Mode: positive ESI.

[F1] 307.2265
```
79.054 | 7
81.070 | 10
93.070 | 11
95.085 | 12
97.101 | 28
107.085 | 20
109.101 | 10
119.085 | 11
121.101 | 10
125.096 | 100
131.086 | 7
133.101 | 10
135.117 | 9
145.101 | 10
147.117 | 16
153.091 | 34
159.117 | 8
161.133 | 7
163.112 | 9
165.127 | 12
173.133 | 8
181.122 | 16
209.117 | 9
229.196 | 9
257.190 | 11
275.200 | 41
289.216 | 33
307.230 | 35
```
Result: The ion is C19H31O3+. (p = 1.00). tR 10.8 min.
Fragment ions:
  m/z 79.054 C6H7+
  m/z 81.070 C6H9+
  m/z 93.070 C7H9+
  m/z 95.085 C7H11+
  m/z 97.101 C7H13+
  m/z 107.085 C8H11+
  m/z 109.101 C8H13+
  m/z 119.085 C9H11+
  m/z 121.101 C9H13+
  m/z 125.096 C8H13O+
  m/z 131.086 C10H11+
  m/z 133.101 C10H13+
  m/z 135.117 C10H15+
  m/z 145.101 C11H13+
  m/z 147.117 C11H15+
  m/z 153.091 C9H13O2+
  m/z 159.117 C12H15+
  m/z 161.133 C12H17+
  m/z 163.112 C11H15O+
  m/z 165.127 C11H17O+
  m/z 173.133 C13H17+
  m/z 181.122 C11H17O2+
  m/z 209.117 C12H17O3+ (loss of C7H14)
  m/z 229.196 C17H25+ (loss of C2H6O3)
  m/z 257.190 C18H25O+ (loss of CH6O2)
  m/z 275.200 C18H27O2+ (loss of CH4O)
  m/z 289.216 C19H29O2+ (loss of H2O)
  m/z 307.230 precursor

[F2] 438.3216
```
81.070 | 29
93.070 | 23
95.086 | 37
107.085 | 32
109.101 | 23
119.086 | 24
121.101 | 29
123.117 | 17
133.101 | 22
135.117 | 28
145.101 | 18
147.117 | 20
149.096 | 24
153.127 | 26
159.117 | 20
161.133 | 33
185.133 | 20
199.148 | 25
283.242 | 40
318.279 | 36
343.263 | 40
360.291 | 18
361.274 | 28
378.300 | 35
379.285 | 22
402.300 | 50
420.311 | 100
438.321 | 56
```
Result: The ion is C25H44NO5+. (p = 0.99). tR 10.8 min.
Fragment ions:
  m/z 81.070 C6H9+
  m/z 93.070 C7H9+
  m/z 95.086 C7H11+
  m/z 107.085 C8H11+
  m/z 109.101 C8H13+
  m/z 119.086 C9H11+
  m/z 121.101 C9H13+
  m/z 123.117 C9H15+
  m/z 133.101 C10H13+
  m/z 135.117 C10H15+
  m/z 145.101 C11H13+
  m/z 147.117 C11H15+
  m/z 149.096 C10H13O+
  m/z 153.127 C10H17O+
  m/z 159.117 C12H15+
  m/z 161.133 C12H17+
  m/z 185.133 C14H17+
  m/z 199.148 C15H19+
  m/z 318.279 C21H36NO+
  m/z 343.263 C23H35O2+ (loss of C2H9NO3)
  m/z 360.291 C23H38NO2+ (loss of C2H6O3)
  m/z 361.274 C23H37O3+ (loss of C2H7NO2)
  m/z 378.300 C23H40NO3+ (loss of C2H4O2)
  m/z 379.285 C23H39O4+ (loss of C2H5NO)
  m/z 402.300 C25H40NO3+ (loss of 2 H2O)
  m/z 420.311 C25H42NO4+ (loss of H2O)
  m/z 438.321 precursor

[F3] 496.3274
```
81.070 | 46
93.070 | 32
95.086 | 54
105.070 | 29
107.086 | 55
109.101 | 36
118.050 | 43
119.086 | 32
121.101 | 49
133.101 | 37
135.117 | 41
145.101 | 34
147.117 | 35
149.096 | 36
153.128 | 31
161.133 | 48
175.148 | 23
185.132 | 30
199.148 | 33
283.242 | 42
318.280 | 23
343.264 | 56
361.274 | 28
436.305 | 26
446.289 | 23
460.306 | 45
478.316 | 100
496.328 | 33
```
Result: The ion is C27H46NO7+. (p = 0.98). tR 10.8 min.
Fragment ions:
  m/z 81.070 C6H9+
  m/z 93.070 C7H9+
  m/z 95.086 C7H11+
  m/z 105.070 C8H9+
  m/z 107.086 C8H11+
  m/z 109.101 C8H13+
  m/z 118.050 C4H8NO3+
  m/z 119.086 C9H11+
  m/z 121.101 C9H13+
  m/z 133.101 C10H13+
  m/z 135.117 C10H15+
  m/z 145.101 C11H13+
  m/z 147.117 C11H15+
  m/z 149.096 C10H13O+
  m/z 153.128 C10H17O+
  m/z 161.133 C12H17+
  m/z 175.148 C13H19+
  m/z 185.132 C14H17+
  m/z 199.148 C15H19+
  m/z 283.242 C21H31+
  m/z 318.280 C21H36NO+
  m/z 343.264 C23H35O2+
  m/z 361.274 C23H37O3+
  m/z 436.305 C25H42NO5+ (loss of C2H4O2)
  m/z 446.289 C26H40NO5+ (loss of CH6O2)
  m/z 460.306 C27H42NO5+ (loss of 2 H2O)
  m/z 478.316 C27H44NO6+ (loss of H2O)
  m/z 496.328 precursor

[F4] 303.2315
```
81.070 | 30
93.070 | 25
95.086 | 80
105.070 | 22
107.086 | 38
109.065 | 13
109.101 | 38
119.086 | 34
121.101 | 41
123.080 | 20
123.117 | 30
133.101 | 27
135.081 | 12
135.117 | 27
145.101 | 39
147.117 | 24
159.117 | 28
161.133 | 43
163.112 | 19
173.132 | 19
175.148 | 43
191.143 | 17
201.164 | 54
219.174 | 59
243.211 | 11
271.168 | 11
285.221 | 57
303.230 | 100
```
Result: The ion is C20H31O2+. (p = 1.00). tR 10.8 min.
Fragment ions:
  m/z 81.070 C6H9+
  m/z 93.070 C7H9+
  m/z 95.086 C7H11+
  m/z 105.070 C8H9+
  m/z 107.086 C8H11+
  m/z 109.065 C7H9O+
  m/z 109.101 C8H13+
  m/z 119.086 C9H11+
  m/z 121.101 C9H13+
  m/z 123.080 C8H11O+
  m/z 123.117 C9H15+
  m/z 133.101 C10H13+
  m/z 135.081 C9H11O+
  m/z 135.117 C10H15+
  m/z 145.101 C11H13+
  m/z 147.117 C11H15+
  m/z 159.117 C12H15+
  m/z 161.133 C12H17+
  m/z 163.112 C11H15O+
  m/z 173.132 C13H17+
  m/z 175.148 C13H19+
  m/z 191.143 C13H19O+
  m/z 201.164 C15H21+
  m/z 219.174 C15H23O+ (loss of C5H8O)
  m/z 243.211 C18H27+ (loss of C2H4O2)
  m/z 285.221 C20H29O+ (loss of H2O)
  m/z 303.230 precursor

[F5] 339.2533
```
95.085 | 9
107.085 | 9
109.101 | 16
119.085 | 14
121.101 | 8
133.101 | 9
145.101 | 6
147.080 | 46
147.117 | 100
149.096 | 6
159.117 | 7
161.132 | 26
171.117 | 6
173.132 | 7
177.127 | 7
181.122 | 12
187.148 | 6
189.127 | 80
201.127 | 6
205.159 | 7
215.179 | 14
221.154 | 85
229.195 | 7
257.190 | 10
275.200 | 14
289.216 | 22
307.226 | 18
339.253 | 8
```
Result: The ion is C20H35O4+. (p = 1.00). tR 10.8 min.
Fragment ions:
  m/z 95.085 C7H11+
  m/z 107.085 C8H11+
  m/z 109.101 C8H13+
  m/z 119.085 C9H11+
  m/z 121.101 C9H13+
  m/z 133.101 C10H13+
  m/z 145.101 C11H13+
  m/z 147.080 C10H11O+
  m/z 147.117 C11H15+
  m/z 149.096 C10H13O+
  m/z 159.117 C12H15+
  m/z 161.132 C12H17+
  m/z 171.117 C13H15+
  m/z 173.132 C13H17+
  m/z 177.127 C12H17O+
  m/z 181.122 C11H17O2+
  m/z 205.159 C14H21O+
  m/z 221.154 C14H21O2+
  m/z 229.195 C17H25+
  m/z 257.190 C18H25O+ (loss of C2H10O3)
  m/z 275.200 C18H27O2+ (loss of C2H8O2)
  m/z 289.216 C19H29O2+ (loss of CH6O2)
  m/z 307.226 C19H31O3+ (loss of CH4O)
  m/z 339.253 precursor

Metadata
Source given for the study: environmental samples
MS platform: Q Exactive
Sample: material: dissolved organic matter from seawater (PPL extract); method: C18 reverse phase, Q Exactive, positive ESI; extract: solid phase extraction (PPL), methanol
Project: Lab ETNP 2017 and 2018
